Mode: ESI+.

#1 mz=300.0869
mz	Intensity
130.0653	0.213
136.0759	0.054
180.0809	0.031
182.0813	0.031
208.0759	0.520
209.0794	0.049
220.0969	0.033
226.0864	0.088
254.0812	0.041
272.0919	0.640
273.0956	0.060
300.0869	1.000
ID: Assigned ions: 272.0919 C15H14NO4+, 208.0759 C14H10NO+, 130.0653 C9H8N+. Ion formula probably C16H14NO5+. RT 3.6 min.

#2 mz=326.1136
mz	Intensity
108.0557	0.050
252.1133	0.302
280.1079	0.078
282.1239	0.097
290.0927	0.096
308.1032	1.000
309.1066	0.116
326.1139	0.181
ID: Fragment formulas: 308.1032 C17H14N3O3+, 282.1239 C16H16N3O2+, 252.1133 C15H14N3O+. Likely formula C17H15N3O4 ([M+H]+, ion C17H16N3O4+). RT 3.7 min.

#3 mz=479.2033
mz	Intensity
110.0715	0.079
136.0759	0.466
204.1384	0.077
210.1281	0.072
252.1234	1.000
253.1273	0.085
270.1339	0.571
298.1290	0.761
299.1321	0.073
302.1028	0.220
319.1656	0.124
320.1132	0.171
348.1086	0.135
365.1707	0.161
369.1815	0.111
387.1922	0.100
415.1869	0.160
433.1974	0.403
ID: Likely formula C23H30N2O9 ([M+H]+, ion C23H31N2O9+). Likely class: Carboxylic acids and derivatives. RT 3.5 min.

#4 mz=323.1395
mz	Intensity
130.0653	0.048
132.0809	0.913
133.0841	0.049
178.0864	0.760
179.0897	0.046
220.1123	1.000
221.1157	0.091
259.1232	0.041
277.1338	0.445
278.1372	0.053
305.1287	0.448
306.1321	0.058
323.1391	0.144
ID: Likely formula C19H18N2O3 ([M+H]+, ion C19H19N2O3+). RT 3.5 min.
Chance of each structure for C19H18N2O3 [M+H]+: O=C(CNC(Cc1ccccc1)C(=O)O)c1c[nH]c2ccccc12 (in silico): 0.19 | other: 0.81

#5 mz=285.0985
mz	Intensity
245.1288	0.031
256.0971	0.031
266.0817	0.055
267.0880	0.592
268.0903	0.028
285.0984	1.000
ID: The ion is C14H13N4O3+. RT 3.4 min.

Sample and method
Organism or sample type: Streptomyces atratus
Instrument: Q Exactive
Sample metadata: strain: Streptomyces atratus; extract: methanol-water (1:1); method: C18 reverse phase, positive mode, Q Exactive; medium: R2A; material: culture supernatant
Data set: Populus trees 153 microbial isolates
